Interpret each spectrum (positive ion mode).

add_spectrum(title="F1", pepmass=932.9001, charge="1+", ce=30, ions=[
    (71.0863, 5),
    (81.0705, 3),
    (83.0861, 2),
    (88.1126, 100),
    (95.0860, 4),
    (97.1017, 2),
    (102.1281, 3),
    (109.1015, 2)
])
No annotation. It comes off at 1736 s.

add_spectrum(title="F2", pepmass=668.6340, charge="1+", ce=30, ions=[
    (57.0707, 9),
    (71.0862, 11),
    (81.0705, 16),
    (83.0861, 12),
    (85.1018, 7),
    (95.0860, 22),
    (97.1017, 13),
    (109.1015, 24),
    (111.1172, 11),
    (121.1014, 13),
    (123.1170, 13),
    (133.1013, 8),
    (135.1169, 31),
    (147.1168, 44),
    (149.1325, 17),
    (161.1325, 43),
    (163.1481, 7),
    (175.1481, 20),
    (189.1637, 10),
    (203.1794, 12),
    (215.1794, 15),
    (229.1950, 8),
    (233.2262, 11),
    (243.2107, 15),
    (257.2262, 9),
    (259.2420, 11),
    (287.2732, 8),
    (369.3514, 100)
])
Level 3: CE 18:1 | C45H78O2 | [M+NH4]+. It comes off at 1730 s.
Annotated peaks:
369.3514: C27H45+
287.2732: C21H35+
259.2420: C19H31+
257.2262: C19H29+
243.2107: C18H27+
233.2262: C17H29+
229.1950: C17H25+
215.1794: C16H23+
203.1794: C15H23+
189.1637: C14H21+
175.1481: C13H19+
163.1481: C12H19+
161.1325: C12H17+
149.1325: C11H17+
147.1168: C11H15+
135.1169: C10H15+
133.1013: C10H13+
123.1170: C9H15+
121.1014: C9H13+
111.1172: C8H15+
109.1015: C8H13+
97.1017: C7H13+
95.0860: C7H11+
85.1018: C6H13+
83.0861: C6H11+
81.0705: C6H9+
71.0862: C5H11+
57.0707: C4H9+

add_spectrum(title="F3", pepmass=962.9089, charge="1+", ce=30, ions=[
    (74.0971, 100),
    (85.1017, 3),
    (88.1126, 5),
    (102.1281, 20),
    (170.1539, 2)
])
Composition C61H120NO6+; not identified further. Likely class: Glycerolipids. Confidence 0.97. It comes off at 1746 s.

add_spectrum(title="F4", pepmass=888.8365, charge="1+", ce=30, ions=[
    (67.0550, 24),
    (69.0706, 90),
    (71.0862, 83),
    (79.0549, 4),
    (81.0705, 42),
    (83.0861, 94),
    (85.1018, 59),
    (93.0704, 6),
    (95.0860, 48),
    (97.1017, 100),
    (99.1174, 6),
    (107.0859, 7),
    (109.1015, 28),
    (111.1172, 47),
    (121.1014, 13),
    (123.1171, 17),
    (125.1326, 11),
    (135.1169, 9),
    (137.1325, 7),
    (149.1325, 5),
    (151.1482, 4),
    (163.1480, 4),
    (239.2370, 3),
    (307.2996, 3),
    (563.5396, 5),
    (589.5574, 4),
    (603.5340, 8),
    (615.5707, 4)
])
Best ion formula, uncertain: C57H110NO5+. It comes off at 1734 s.
Annotated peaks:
615.5707: C41H75O3+
603.5340: C39H71O4+
589.5574: C39H73O3+
563.5396: C37H71O3+
151.1482: C11H19+
149.1325: C11H17+
137.1325: C10H17+
135.1169: C10H15+
125.1326: C9H17+
123.1171: C9H15+
121.1014: C9H13+
111.1172: C8H15+
109.1015: C8H13+
107.0859: C8H11+
99.1174: C7H15+
97.1017: C7H13+
95.0860: C7H11+
93.0704: C7H9+
85.1018: C6H13+
83.0861: C6H11+
81.0705: C6H9+
71.0862: C5H11+
69.0706: C5H9+
67.0550: C5H7+

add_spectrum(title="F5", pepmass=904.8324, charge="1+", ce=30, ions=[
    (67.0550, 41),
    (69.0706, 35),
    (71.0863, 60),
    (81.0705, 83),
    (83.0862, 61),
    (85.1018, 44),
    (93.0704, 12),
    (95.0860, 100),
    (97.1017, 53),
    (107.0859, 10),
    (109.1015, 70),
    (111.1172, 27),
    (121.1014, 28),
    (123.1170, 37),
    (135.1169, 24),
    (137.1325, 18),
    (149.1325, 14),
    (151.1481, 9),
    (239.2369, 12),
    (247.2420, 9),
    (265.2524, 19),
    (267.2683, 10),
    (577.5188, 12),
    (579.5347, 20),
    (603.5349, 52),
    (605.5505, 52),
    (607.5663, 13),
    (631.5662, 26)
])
Level 3: TG 54:2 | C57H106O6 | [M+NH4]+. Sum composition; the individual chains are not resolved. It comes off at 1733 s.
Annotated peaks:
631.5662: C41H75O4+
607.5663: C39H75O4+
605.5505: C39H73O4+
603.5349: C39H71O4+
579.5347: C37H71O4+
577.5188: C37H69O4+
267.2683: C18H35O+
265.2524: C18H33O+
247.2420: C18H31+
239.2369: C16H31O+
151.1481: C11H19+
149.1325: C11H17+
137.1325: C10H17+
135.1169: C10H15+
123.1170: C9H15+
121.1014: C9H13+
111.1172: C8H15+
109.1015: C8H13+
107.0859: C8H11+
97.1017: C7H13+
95.0860: C7H11+
93.0704: C7H9+
85.1018: C6H13+
83.0862: C6H11+
81.0705: C6H9+
71.0863: C5H11+
69.0706: C5H9+
67.0550: C5H7+

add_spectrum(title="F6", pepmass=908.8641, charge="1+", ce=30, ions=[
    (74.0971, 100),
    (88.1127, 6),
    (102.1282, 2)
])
Composition C57H114NO6+; not identified further. Confidence 0.96. It comes off at 1736 s.

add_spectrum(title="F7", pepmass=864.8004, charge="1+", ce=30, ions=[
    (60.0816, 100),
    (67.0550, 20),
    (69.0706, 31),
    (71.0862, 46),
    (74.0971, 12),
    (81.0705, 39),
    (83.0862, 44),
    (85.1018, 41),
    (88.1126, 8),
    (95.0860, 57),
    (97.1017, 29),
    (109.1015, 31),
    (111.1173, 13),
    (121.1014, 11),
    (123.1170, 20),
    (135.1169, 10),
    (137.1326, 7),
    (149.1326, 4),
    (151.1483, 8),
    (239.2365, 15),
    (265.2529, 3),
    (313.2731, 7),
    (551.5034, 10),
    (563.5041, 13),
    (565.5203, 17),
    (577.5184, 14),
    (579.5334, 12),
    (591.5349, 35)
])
Composition C54H106NO6+; not identified further. Confidence 0.96. It comes off at 1729 s.
Annotated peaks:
591.5349: C38H71O4+
579.5334: C37H71O4+
577.5184: C37H69O4+
565.5203: C36H69O4+
563.5041: C36H67O4+
551.5034: C35H67O4+
313.2731: C19H37O3+
239.2365: C16H31O+
151.1483: C11H19+
137.1326: C10H17+
135.1169: C10H15+
123.1170: C9H15+
121.1014: C9H13+
111.1173: C8H15+
109.1015: C8H13+
97.1017: C7H13+
95.0860: C7H11+
85.1018: C6H13+
83.0862: C6H11+
81.0705: C6H9+
71.0862: C5H11+
69.0706: C5H9+
67.0550: C5H7+

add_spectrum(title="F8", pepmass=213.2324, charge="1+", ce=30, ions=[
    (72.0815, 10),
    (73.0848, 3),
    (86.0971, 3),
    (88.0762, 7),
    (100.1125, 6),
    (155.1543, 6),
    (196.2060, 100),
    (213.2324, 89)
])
Ion C13H29N2+, likely [M+H]+ of C13H28N2; structure open. Likely class: Organonitrogen compounds. Confidence 0.96. It comes off at 1746 s.
Possible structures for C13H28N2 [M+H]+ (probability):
0.30 CCCCCC=CCCCNCCCN
0.03 CC(C)=CCCC(C)CNCCCCN
0.67 something else
Annotated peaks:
213.2324: C13H29N2+ precursor
196.2060: C13H26N+
155.1543: C9H19N2+
100.1125: C6H14N+
72.0815: C4H10N+

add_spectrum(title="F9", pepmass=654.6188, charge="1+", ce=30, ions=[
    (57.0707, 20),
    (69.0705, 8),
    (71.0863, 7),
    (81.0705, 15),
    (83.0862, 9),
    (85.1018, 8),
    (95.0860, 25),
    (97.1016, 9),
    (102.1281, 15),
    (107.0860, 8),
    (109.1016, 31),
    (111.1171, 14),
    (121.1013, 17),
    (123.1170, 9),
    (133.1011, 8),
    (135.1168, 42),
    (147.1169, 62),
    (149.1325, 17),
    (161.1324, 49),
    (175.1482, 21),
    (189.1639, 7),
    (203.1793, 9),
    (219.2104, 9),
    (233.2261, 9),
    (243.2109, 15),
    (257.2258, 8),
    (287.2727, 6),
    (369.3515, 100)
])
Composition C44H80NO2+; not identified further. Likely class: Steroids and steroid derivatives. Confidence 1.00. It comes off at 1724 s.
Annotated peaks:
369.3515: C27H45+
287.2727: C21H35+
257.2258: C19H29+
243.2109: C18H27+
233.2261: C17H29+
219.2104: C16H27+
203.1793: C15H23+
189.1639: C14H21+
175.1482: C13H19+
161.1324: C12H17+
149.1325: C11H17+
147.1169: C11H15+
135.1168: C10H15+
133.1011: C10H13+
123.1170: C9H15+
121.1013: C9H13+
111.1171: C8H15+
109.1016: C8H13+
107.0860: C8H11+
97.1016: C7H13+
95.0860: C7H11+
85.1018: C6H13+
83.0862: C6H11+
81.0705: C6H9+
71.0863: C5H11+
69.0705: C5H9+
57.0707: C4H9+

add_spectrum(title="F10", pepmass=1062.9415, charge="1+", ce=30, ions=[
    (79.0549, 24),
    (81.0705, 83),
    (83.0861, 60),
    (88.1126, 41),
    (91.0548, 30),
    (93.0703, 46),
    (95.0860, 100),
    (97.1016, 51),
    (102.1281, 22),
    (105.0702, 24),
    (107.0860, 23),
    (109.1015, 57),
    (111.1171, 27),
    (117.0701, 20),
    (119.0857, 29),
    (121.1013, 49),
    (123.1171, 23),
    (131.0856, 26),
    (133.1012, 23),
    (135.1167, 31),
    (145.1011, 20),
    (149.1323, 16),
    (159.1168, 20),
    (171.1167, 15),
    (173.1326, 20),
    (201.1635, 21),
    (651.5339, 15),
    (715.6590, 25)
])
Composition C69H124NO6+; not identified further. Confidence 0.93. It comes off at 1750 s.
Annotated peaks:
715.6590: C47H87O4+
651.5339: C43H71O4+
201.1635: C15H21+
173.1326: C13H17+
171.1167: C13H15+
159.1168: C12H15+
149.1323: C11H17+
145.1011: C11H13+
135.1167: C10H15+
133.1012: C10H13+
131.0856: C10H11+
123.1171: C9H15+
121.1013: C9H13+
119.0857: C9H11+
117.0701: C9H9+
111.1171: C8H15+
109.1015: C8H13+
107.0860: C8H11+
105.0702: C8H9+
97.1016: C7H13+
95.0860: C7H11+
93.0703: C7H9+
91.0548: C7H7+
83.0861: C6H11+
81.0705: C6H9+
79.0549: C6H7+

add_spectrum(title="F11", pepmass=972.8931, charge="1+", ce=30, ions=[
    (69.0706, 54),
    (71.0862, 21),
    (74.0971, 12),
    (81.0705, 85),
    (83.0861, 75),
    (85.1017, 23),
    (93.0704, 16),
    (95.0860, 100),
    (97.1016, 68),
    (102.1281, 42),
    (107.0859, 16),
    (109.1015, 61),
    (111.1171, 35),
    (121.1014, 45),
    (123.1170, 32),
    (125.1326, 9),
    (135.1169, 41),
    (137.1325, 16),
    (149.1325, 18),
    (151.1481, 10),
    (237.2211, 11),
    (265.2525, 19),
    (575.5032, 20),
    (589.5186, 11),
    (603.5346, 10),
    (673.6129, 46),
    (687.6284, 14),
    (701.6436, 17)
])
Composition C62H118NO6+; not identified further. Confidence 0.98. It comes off at 1748 s.
Annotated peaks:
701.6436: C46H85O4+
687.6284: C45H83O4+
673.6129: C44H81O4+
603.5346: C39H71O4+
589.5186: C38H69O4+
575.5032: C37H67O4+
265.2525: C18H33O+
237.2211: C16H29O+
151.1481: C11H19+
149.1325: C11H17+
137.1325: C10H17+
135.1169: C10H15+
125.1326: C9H17+
123.1170: C9H15+
121.1014: C9H13+
111.1171: C8H15+
109.1015: C8H13+
107.0859: C8H11+
97.1016: C7H13+
95.0860: C7H11+
93.0704: C7H9+
85.1017: C6H13+
83.0861: C6H11+
81.0705: C6H9+
71.0862: C5H11+
69.0706: C5H9+

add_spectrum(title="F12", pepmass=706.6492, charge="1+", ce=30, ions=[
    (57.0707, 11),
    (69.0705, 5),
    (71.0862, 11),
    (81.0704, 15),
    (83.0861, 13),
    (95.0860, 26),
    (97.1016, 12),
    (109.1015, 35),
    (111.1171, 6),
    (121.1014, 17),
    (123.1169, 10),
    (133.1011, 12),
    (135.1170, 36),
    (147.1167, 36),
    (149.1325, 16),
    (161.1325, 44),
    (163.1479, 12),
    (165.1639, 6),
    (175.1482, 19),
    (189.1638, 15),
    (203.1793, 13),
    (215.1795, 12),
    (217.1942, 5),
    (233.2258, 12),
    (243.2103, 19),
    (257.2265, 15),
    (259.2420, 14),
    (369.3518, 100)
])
Lipid: CE 21:3 (C48H80O2, [M+NH4]+). It comes off at 1727 s.
Annotated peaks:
369.3518: C27H45+
259.2420: C19H31+
257.2265: C19H29+
243.2103: C18H27+
233.2258: C17H29+
217.1942: C16H25+
215.1795: C16H23+
203.1793: C15H23+
189.1638: C14H21+
175.1482: C13H19+
165.1639: C12H21+
163.1479: C12H19+
161.1325: C12H17+
149.1325: C11H17+
147.1167: C11H15+
135.1170: C10H15+
133.1011: C10H13+
123.1169: C9H15+
121.1014: C9H13+
111.1171: C8H15+
109.1015: C8H13+
97.1016: C7H13+
95.0860: C7H11+
83.0861: C6H11+
81.0704: C6H9+
71.0862: C5H11+
69.0705: C5H9+
57.0707: C4H9+

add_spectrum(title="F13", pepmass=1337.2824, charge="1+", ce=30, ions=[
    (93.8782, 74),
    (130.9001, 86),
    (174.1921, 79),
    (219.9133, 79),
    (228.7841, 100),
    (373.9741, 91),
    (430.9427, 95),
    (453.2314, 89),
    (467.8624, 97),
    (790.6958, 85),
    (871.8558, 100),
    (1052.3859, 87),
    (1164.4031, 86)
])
Unassigned. It comes off at 1740 s.

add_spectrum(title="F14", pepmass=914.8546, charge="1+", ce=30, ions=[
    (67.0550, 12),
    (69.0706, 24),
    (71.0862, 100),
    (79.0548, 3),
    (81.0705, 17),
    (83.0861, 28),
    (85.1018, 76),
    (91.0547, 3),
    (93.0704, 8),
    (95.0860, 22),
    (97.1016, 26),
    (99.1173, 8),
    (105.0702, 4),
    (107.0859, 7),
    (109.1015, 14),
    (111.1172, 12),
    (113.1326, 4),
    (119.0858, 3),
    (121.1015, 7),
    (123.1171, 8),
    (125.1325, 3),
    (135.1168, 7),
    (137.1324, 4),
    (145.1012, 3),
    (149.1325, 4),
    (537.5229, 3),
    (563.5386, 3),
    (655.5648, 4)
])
Ion C59H112NO5+, likely [M+NH4]+ of C59H108O5; structure open. Confidence 0.92. It comes off at 1739 s.
Annotated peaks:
135.1168: C10H15+
123.1171: C9H15+
121.1015: C9H13+
113.1326: C8H17+
111.1172: C8H15+
109.1015: C8H13+
107.0859: C8H11+
99.1173: C7H15+
97.1016: C7H13+
95.0860: C7H11+
93.0704: C7H9+
85.1018: C6H13+
83.0861: C6H11+
81.0705: C6H9+
71.0862: C5H11+
69.0706: C5H9+
67.0550: C5H7+

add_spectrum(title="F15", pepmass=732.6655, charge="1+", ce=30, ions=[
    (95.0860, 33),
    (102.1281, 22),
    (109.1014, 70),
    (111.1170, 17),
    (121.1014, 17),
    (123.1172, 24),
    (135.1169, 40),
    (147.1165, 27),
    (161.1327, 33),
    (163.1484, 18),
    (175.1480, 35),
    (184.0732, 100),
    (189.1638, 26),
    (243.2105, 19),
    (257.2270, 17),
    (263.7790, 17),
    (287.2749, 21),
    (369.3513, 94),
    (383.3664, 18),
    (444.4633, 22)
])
The ion is best explained as C50H86NO2+. It comes off at 1729 s.
Annotated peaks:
383.3664: C28H47+
369.3513: C27H45+
287.2749: C21H35+
257.2270: C19H29+
243.2105: C18H27+
189.1638: C14H21+
175.1480: C13H19+
163.1484: C12H19+
161.1327: C12H17+
147.1165: C11H15+
135.1169: C10H15+
123.1172: C9H15+
121.1014: C9H13+
111.1170: C8H15+
109.1014: C8H13+
95.0860: C7H11+

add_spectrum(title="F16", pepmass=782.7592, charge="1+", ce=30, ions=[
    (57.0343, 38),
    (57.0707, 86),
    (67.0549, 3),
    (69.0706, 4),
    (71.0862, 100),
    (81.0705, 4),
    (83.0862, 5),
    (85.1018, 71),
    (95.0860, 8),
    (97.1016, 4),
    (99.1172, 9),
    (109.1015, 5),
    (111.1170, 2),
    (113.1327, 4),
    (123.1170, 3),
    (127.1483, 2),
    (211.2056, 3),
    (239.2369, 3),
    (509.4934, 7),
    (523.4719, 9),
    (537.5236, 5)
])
Ion C49H100NO5+, likely [M+NH4]+ of C49H96O5; structure open. Confidence 0.94. It comes off at 1724 s.
Annotated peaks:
537.5236: C35H69O3+
509.4934: C33H65O3+
113.1327: C8H17+
109.1015: C8H13+
99.1172: C7H15+
97.1016: C7H13+
95.0860: C7H11+
85.1018: C6H13+
83.0862: C6H11+
71.0862: C5H11+
57.0707: C4H9+
57.0343: C3H5O+

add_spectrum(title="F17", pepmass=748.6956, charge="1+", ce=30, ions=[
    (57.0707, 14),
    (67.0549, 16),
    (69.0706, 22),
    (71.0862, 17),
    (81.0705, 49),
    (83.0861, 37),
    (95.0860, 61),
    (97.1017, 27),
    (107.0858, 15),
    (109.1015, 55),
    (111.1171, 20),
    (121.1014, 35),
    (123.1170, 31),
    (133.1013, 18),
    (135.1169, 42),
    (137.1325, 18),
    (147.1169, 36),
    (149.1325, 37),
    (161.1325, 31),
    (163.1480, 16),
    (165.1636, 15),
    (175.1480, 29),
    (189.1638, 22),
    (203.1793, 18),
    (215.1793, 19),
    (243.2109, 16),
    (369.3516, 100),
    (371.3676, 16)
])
Level 3: CE 24:3 | C51H86O2 | [M+NH4]+. It comes off at 1751 s.
Annotated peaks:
371.3676: C27H47+
369.3516: C27H45+
243.2109: C18H27+
215.1793: C16H23+
203.1793: C15H23+
189.1638: C14H21+
175.1480: C13H19+
165.1636: C12H21+
163.1480: C12H19+
161.1325: C12H17+
149.1325: C11H17+
147.1169: C11H15+
137.1325: C10H17+
135.1169: C10H15+
133.1013: C10H13+
123.1170: C9H15+
121.1014: C9H13+
111.1171: C8H15+
109.1015: C8H13+
107.0858: C8H11+
97.1017: C7H13+
95.0860: C7H11+
83.0861: C6H11+
81.0705: C6H9+
71.0862: C5H11+
69.0706: C5H9+
67.0549: C5H7+
57.0707: C4H9+

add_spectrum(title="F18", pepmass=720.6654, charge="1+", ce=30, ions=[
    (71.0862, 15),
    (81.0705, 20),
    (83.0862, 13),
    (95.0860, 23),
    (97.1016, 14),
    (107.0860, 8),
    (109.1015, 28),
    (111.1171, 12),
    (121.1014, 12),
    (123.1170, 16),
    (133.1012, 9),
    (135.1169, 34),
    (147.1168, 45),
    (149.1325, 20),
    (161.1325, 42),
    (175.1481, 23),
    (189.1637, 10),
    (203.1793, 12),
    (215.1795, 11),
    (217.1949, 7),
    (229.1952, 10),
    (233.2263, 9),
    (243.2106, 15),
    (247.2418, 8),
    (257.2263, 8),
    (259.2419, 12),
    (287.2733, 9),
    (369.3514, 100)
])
[M+NH4]+ of CE 22:3, C49H82O2 (rule-based lipid annotation). It comes off at 1734 s.
Annotated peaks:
369.3514: C27H45+
287.2733: C21H35+
259.2419: C19H31+
257.2263: C19H29+
247.2418: C18H31+
243.2106: C18H27+
233.2263: C17H29+
229.1952: C17H25+
217.1949: C16H25+
215.1795: C16H23+
203.1793: C15H23+
189.1637: C14H21+
175.1481: C13H19+
161.1325: C12H17+
149.1325: C11H17+
147.1168: C11H15+
135.1169: C10H15+
133.1012: C10H13+
123.1170: C9H15+
121.1014: C9H13+
111.1171: C8H15+
109.1015: C8H13+
107.0860: C8H11+
97.1016: C7H13+
95.0860: C7H11+
83.0862: C6H11+
81.0705: C6H9+
71.0862: C5H11+

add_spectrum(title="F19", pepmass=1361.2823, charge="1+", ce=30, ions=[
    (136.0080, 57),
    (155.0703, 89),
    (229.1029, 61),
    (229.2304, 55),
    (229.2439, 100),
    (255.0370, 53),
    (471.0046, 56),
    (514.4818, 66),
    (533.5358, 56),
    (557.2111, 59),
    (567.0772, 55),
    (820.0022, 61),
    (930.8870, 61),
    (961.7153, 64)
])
No annotation. It comes off at 1734 s.

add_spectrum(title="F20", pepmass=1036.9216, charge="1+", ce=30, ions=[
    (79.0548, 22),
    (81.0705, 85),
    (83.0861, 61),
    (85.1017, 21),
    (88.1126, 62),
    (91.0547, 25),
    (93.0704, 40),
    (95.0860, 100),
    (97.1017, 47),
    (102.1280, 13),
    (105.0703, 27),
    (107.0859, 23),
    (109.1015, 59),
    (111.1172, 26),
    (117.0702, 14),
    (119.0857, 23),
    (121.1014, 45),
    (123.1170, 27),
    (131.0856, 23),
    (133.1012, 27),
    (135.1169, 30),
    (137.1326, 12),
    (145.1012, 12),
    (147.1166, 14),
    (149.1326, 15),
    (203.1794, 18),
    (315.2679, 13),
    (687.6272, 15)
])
Composition C67H122NO6+; not identified further. Likely class: Glycerolipids. Confidence 0.96. It comes off at 1746 s.
Annotated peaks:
687.6272: C45H83O4+
315.2679: C22H35O+
203.1794: C15H23+
149.1326: C11H17+
147.1166: C11H15+
145.1012: C11H13+
137.1326: C10H17+
135.1169: C10H15+
133.1012: C10H13+
131.0856: C10H11+
123.1170: C9H15+
121.1014: C9H13+
119.0857: C9H11+
117.0702: C9H9+
111.1172: C8H15+
109.1015: C8H13+
107.0859: C8H11+
105.0703: C8H9+
97.1017: C7H13+
95.0860: C7H11+
93.0704: C7H9+
91.0547: C7H7+
85.1017: C6H13+
83.0861: C6H11+
81.0705: C6H9+
79.0548: C6H7+

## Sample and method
Sample origin: Homo sapiens
Mass spectrometer: Thermo Q Exactive Orbitrap
Sample: strain: MiaPaCa-2; material: pancreatic cancer cells; extract: methanol/MTBE/water lipid extraction (upper MTBE phase); chromatography: Reversed phase; Cadenza CD-C18 HPLC column (3.0 μm) 2.0 mm i.d. x 150 mm length (Imtakt, CD025)
Study: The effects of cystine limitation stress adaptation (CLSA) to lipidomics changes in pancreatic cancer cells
